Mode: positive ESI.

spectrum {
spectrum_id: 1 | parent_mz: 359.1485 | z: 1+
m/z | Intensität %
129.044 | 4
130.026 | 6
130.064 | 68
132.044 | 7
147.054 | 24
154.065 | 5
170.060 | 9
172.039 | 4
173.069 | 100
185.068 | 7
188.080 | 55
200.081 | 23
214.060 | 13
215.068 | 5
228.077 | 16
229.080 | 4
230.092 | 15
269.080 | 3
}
Ion C21H19N4O2+, likely [M+H]+ of C21H18N4O2; structure open. tR 2.6 min.
Possible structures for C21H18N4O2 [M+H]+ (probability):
- 20% Fumiquinazoline F, CC1N=C(O)C(Cc2c[nH]c3ccccc23)n2c1nc1ccccc1c2=O
- 80% something else
Peak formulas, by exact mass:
- 230.092 C12H12N3O2+ (C9H7N lost)
- 228.077 C12H10N3O2+ (C9H9N lost)
- 214.060 C11H8N3O2+ (C10H11N lost)
- 200.081 C11H10N3O+ (C10H9NO lost)
- 188.080 C10H10N3O+ (C11H9NO lost)
- 185.068 C11H9N2O+ (C10H10N2O lost)
- 173.069 C10H9N2O+ (C11H10N2O lost)
- 170.060 C11H8NO+ (C10H11N3O lost)
- 154.065 C11H8N+
- 147.054 C8H7N2O+
- 132.044 C8H6NO+
- 130.064 C9H8N+

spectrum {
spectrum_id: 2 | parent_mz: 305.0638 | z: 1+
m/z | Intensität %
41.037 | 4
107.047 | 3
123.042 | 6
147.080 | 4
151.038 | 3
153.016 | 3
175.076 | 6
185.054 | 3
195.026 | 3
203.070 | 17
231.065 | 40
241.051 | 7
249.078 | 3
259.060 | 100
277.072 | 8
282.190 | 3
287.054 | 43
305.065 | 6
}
Ion C15H13O7+, likely [M+H]+ of C15H12O7; structure open. tR 1.9 min.
Possible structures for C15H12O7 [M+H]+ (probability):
- 12% Taxifolin, O=C1c2c(O)cc(O)cc2OC(c2ccc(O)c(O)c2)C1O
- 88% something else
Peak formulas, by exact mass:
- 305.065 C15H13O7+ precursor
- 287.054 C15H11O6+ (H2O lost)
- 277.072 C14H13O6+ (CO lost)
- 259.060 C14H11O5+ (CH2O2 lost)
- 241.051 C14H9O4+ (CH2O2 + H2O lost)
- 231.065 C13H11O4+ (C2H2O3 lost)
- 203.070 C12H11O3+ (C3H2O4 lost)
- 175.076 C11H11O2+ (C4H2O5 lost)
- 123.042 C7H7O2+ (C8H6O5 lost)
- 41.037 C3H5+

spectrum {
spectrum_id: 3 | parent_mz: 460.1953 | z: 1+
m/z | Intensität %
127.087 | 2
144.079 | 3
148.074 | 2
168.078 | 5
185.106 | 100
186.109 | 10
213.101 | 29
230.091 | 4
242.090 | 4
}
Level 3: related to the [M+H-H2O]+ ion of Scequinadoline I, CC(C)C1(O)NC(=O)C(CC2(O)c3ccccc3N3C(=O)C(C)(C)NC32)n2c1nc1ccccc1c2=O, with -C2H2 (-26.0157 Da). 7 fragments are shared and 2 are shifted. That gives C25H26N5O4+. The scaffold is a hypothesis. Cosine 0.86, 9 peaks. tR 2.5 min.
Peak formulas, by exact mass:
- 230.091 C12H12N3O2+
- 213.101 C13H13N2O+
- 185.106 C12H13N2+
- 144.079 C10H10N+

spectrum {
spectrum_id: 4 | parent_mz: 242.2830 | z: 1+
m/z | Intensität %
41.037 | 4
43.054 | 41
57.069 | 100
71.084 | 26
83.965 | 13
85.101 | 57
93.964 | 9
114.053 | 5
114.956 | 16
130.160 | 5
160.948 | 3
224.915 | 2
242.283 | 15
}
Composition C16H36N+; not identified further. tR 3.1 min.
Peak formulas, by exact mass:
- 242.283 C16H36N+ precursor
- 130.160 C8H20N+ (C8H16 lost)
- 85.101 C6H13+ (C10H23N lost)
- 71.084 C5H11+ (C11H25N lost)
- 57.069 C4H9+ (C12H27N lost)
- 43.054 C3H7+ (C13H29N lost)

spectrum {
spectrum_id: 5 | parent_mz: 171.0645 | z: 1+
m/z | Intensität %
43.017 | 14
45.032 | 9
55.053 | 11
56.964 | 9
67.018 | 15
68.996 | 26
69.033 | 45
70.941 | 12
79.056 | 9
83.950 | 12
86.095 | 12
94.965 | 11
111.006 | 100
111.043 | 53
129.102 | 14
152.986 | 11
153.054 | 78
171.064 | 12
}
Best formula C8H10O4 as [M+H]+; not identified further. tR 0.6 min.
Peak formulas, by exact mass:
- 171.064 C8H11O4+ precursor
- 153.054 C8H9O3+ (H2O lost)
- 111.043 C6H7O2+ (C2H4O2 lost)
- 111.006 C5H3O3+ (C3H8O lost)
- 79.056 C6H7+ (C2H4O4 lost)
- 69.033 C4H5O+ (C4H6O3 lost)
- 68.996 C3HO2+ (C5H10O2 lost)
- 67.018 C4H3O+ (C4H8O3 lost)
- 55.053 C4H7+ (C4H4O4 lost)
- 45.032 C2H5O+ (C6H6O3 lost)
- 43.017 C2H3O+ (C6H8O3 lost)

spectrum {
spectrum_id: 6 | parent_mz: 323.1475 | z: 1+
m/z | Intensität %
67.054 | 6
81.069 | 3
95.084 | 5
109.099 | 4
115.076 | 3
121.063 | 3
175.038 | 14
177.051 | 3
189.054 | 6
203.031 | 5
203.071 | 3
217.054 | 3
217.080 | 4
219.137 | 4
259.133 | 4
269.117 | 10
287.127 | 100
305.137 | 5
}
Ion C17H23O6+, likely [M+H]+ of C17H22O6; structure open. tR 3.1 min.
Peak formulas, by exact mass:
- 305.137 C17H21O5+ (H2O lost)
- 287.127 C17H19O4+ (2 H2O lost)
- 269.117 C17H17O3+ (3 H2O lost)
- 189.054 C11H9O3+ (C6H14O3 lost)
- 175.038 C10H7O3+ (C7H16O3 lost)
- 95.084 C7H11+
- 67.054 C5H7+

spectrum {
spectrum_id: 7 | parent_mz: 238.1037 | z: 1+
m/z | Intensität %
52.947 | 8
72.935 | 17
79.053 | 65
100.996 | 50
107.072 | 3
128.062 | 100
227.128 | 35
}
Ion C10H17NNaO4+, likely [M+Na]+ of C10H17NO4; structure open. This ion alone may not settle the call. tR 0.6 min.

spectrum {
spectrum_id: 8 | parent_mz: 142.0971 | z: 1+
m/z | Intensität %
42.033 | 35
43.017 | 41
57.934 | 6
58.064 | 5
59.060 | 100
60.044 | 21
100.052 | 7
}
Ion C6H12N3O+, likely [M+H]+ of C6H11N3O; structure open. tR 2.7 min.
Peak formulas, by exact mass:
- 60.044 C2H6NO+ (C4H6N2 lost)
- 59.060 C2H7N2+ (C4H5NO lost)
- 58.064 C3H8N+ (C3H4N2O lost)
- 43.017 C2H3O+ (C4H9N3 lost)
- 42.033 C2H4N+ (C4H8N2O lost)

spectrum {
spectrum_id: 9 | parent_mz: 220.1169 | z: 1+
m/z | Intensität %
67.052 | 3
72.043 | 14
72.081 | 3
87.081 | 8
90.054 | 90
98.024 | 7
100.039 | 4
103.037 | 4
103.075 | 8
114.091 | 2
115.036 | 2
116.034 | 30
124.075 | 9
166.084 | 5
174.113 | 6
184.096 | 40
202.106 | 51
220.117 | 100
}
pantothenic acid, C9H17NO5, [M+H]+, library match (level 2). SMILES CC(C)(CO)C(O)C(=O)NCCC(=O)O. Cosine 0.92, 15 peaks. tR 0.5 min.
Peak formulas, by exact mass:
- 220.117 C9H18NO5+ precursor
- 202.106 C9H16NO4+ (H2O lost)
- 184.096 C9H14NO3+ (2 H2O lost)
- 174.113 C8H16NO3+ (CH2O2 lost)
- 124.075 C7H10NO+ (C2H8O4 lost)
- 116.034 C4H6NO3+ (piece *C(=O)NCCC(=O)O)
- 103.075 C5H11O2+ (piece *C(O)C(C)(C)CO)
- 100.039 C4H6NO2+ (C5H12O3 lost)
- 98.024 C4H4NO2+ (C5H14O3 lost)
- 90.054 C3H8NO2+ (C6H10O3 lost)
- 87.081 C5H11O+ (C4H7NO4 lost)
- 72.043 C3H6NO+ (C6H12O4 lost)

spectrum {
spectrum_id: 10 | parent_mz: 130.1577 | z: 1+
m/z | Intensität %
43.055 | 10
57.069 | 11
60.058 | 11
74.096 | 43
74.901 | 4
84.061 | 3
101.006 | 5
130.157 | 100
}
Composition C8H20N+; not identified further. tR 2.9 min.
Peak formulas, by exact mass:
- 130.157 C8H20N+ precursor
- 74.096 C4H12N+ (C4H8 lost)
- 57.069 C4H9+ (C4H11N lost)
- 43.055 C3H7+ (C5H13N lost)

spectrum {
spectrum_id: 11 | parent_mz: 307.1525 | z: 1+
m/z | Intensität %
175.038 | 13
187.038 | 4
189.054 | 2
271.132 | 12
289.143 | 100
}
Ion C17H23O5+, likely [M+H]+ of C17H22O5; structure open. tR 2.5 min.
Peak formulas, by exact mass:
- 289.143 C17H21O4+ (H2O lost)
- 271.132 C17H19O3+ (2 H2O lost)
- 175.038 C10H7O3+ (C7H16O2 lost)

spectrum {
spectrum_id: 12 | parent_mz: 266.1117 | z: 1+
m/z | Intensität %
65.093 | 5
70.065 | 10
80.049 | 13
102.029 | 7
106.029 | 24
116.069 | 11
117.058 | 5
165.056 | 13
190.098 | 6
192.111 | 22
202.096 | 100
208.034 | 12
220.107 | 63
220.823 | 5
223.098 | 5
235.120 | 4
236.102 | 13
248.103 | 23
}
Ion C12H16N3O4+, likely [M+H]+ of C12H15N3O4; structure open. tR 0.9 min.
Peak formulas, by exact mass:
- 248.103 C12H14N3O3+ (H2O lost)
- 236.102 C11H14N3O3+ (CH2O lost)
- 220.107 C11H14N3O2+ (CH2O2 lost)
- 208.034 C8H6N3O4+ (C4H10 lost)
- 202.096 C11H12N3O+ (CH2O2 + H2O lost)
- 192.111 C10H14N3O+ (C2H2O3 lost)
- 190.098 C10H12N3O+ (C2H4O3 lost)
- 165.056 C9H9O3+ (C3H7N3O lost)
- 116.069 C5H10NO2+ (C7H6N2O2 lost)
- 106.029 C6H4NO+ (C6H12N2O3 lost)
- 80.049 C5H6N+ (C7H10N2O4 lost)
- 70.065 C4H8N+ (C8H8N2O4 lost)

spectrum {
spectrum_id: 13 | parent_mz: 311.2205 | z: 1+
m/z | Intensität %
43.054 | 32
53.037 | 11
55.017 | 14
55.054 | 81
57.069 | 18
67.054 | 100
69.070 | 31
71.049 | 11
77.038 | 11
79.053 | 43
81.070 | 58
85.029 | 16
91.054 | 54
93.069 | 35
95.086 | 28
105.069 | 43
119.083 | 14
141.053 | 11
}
Composition C18H31O4+; not identified further. tR 2.6 min.
Peak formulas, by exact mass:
- 141.053 C7H9O3+ (C11H22O lost)
- 105.069 C8H9+
- 95.086 C7H11+
- 93.069 C7H9+
- 91.054 C7H7+
- 85.029 C4H5O2+
- 81.070 C6H9+
- 79.053 C6H7+
- 77.038 C6H5+
- 71.049 C4H7O+
- 69.070 C5H9+
- 67.054 C5H7+
- 57.069 C4H9+
- 55.054 C4H7+
- 55.017 C3H3O+
- 53.037 C4H5+
- 43.054 C3H7+

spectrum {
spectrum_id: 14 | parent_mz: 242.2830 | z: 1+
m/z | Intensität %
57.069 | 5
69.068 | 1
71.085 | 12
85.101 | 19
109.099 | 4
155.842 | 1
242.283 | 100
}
Composition C16H36N+; not identified further. tR 2.7 min.
Peak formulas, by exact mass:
- 242.283 C16H36N+ precursor
- 85.101 C6H13+ (C10H23N lost)
- 71.085 C5H11+ (C11H25N lost)
- 69.068 C5H9+ (C11H27N lost)
- 57.069 C4H9+ (C12H27N lost)

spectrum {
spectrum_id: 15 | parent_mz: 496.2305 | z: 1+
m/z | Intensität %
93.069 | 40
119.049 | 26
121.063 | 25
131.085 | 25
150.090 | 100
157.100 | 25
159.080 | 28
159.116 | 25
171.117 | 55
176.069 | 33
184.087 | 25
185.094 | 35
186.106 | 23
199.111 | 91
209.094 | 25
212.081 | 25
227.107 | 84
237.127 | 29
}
Composition C28H34NO7+; not identified further. tR 2.5 min.
Peak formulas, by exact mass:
- 237.127 C17H17O+
- 227.107 C15H15O2+
- 209.094 C15H13O+
- 199.111 C14H15O+
- 185.094 C13H13O+
- 176.069 C10H10NO2+
- 171.117 C13H15+
- 159.116 C12H15+
- 159.080 C11H11O+
- 157.100 C12H13+
- 150.090 C9H12NO+
- 131.085 C10H11+
- 121.063 C8H9O+
- 119.049 C8H7O+
- 93.069 C7H9+

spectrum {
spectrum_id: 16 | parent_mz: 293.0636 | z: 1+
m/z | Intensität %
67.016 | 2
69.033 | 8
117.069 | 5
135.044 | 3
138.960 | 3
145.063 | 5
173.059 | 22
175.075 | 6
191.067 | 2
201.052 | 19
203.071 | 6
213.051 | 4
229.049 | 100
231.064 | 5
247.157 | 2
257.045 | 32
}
Ion C14H13O7+, likely [M+H]+ of C14H12O7; structure open. tR 0.7 min.
Peak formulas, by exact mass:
- 257.045 C14H9O5+ (2 H2O lost)
- 231.064 C13H11O4+ (CH2O3 lost)
- 229.049 C13H9O4+ (CH2O2 + H2O lost)
- 203.071 C12H11O3+ (C2H2O4 lost)
- 201.052 C12H9O3+ (C2H4O4 lost)
- 175.075 C11H11O2+ (C3H2O5 lost)
- 173.059 C11H9O2+ (C3H4O5 lost)
- 145.063 C10H9O+ (C4H4O6 lost)
- 117.069 C9H9+ (C5H4O7 lost)
- 69.033 C4H5O+

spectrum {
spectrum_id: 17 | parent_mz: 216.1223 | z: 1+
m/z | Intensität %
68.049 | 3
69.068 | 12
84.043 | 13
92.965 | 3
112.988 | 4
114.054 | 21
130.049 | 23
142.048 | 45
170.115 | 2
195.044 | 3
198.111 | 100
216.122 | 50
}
Ion C10H18NO4+, likely [M+H]+ of C10H17NO4; structure open. tR 0.6 min.
Possible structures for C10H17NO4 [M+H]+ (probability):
- 24% CC(C)(O)CCN1C(=O)CCC1C(=O)O
- 6% 1-(5-hydroxypentyl)-5-oxopyrrolidine-2-carboxylic acid, O=C(O)C1CCC(=O)N1CCCCCO
- 70% something else
Peak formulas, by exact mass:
- 216.122 C10H18NO4+ precursor
- 198.111 C10H16NO3+ (H2O lost)
- 142.048 C6H8NO3+ (C4H10O lost)
- 130.049 C5H8NO3+ (C5H10O lost)
- 114.054 C5H8NO2+ (C5H10O2 lost)
- 84.043 C4H6NO+ (C6H12O3 lost)
- 69.068 C5H9+ (C5H9NO4 lost)

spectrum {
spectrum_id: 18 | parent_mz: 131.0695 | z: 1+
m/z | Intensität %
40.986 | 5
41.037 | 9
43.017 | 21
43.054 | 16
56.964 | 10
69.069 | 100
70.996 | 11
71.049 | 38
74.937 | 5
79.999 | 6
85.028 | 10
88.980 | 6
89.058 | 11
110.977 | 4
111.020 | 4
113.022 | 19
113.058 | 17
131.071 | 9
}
C6H10O3, [M+H]+: Mevalolactone or an isomer (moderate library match). CC1(O)CCOC(=O)C1. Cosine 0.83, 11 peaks. tR 0.5 min.
Peak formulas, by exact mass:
- 131.071 C6H11O3+ precursor
- 113.058 C6H9O2+ (H2O lost)
- 89.058 C4H9O2+ (C2H2O lost)
- 85.028 C4H5O2+ (C2H6O lost)
- 71.049 C4H7O+ (C2H4O2 lost)
- 69.069 C5H9+ (CH2O3 lost)
- 43.054 C3H7+ (C3H4O3 lost)
- 43.017 C2H3O+ (C4H8O2 lost)
- 41.037 C3H5+ (C3H6O3 lost)

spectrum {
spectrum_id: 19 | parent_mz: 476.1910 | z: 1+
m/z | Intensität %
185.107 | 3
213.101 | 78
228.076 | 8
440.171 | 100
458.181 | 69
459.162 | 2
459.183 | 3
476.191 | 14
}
Ion C25H26N5O5+, likely [M+H]+ of C25H25N5O5; structure open. tR 2.6 min.
Possible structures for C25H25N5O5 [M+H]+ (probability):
- 19% CC1(C)NC2N(C1=O)c1ccccc1C2(O)CC1C(=O)NC(C)(O)c2nc3ccccc3c(=O)n21 (in silico)
- 81% something else
Peak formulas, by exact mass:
- 476.191 C25H26N5O5+ precursor
- 458.181 C25H24N5O4+ (H2O lost)
- 440.171 C25H22N5O3+ (2 H2O lost)
- 228.076 C12H10N3O2+
- 213.101 C13H13N2O+

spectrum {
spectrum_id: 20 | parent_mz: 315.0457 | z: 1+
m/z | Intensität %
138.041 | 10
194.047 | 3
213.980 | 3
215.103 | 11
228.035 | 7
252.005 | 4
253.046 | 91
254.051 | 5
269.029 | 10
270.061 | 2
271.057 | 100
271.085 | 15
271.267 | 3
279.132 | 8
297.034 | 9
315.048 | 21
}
Ion C14H12NaO7+, likely [M+Na]+ of C14H12O7; structure open. This ion alone may not settle the call. tR 0.7 min.
Peak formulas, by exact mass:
- 315.048 C14H12NaO7+ precursor
- 297.034 C14H10NaO6+ (H2O lost)
- 271.057 C13H12NaO5+ (CO2 lost)
- 253.046 C13H10NaO4+ (CH2O3 lost)

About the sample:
Organism or sample type: Penicillium atrosanguineum
Instrument: 6545 Q-TOF LC/MS
Study design: Wild type Penicillium species were grown on different media to find what triggers production of the pigment phoenicin. Runs cover several media for P. atrosanguineum, and CY30 versus CY90 media for four species.
Sample: strain: 34669; extract: methanol 1:1; medium: PDB Difco; time: 11 days; genotype: wild type
Title: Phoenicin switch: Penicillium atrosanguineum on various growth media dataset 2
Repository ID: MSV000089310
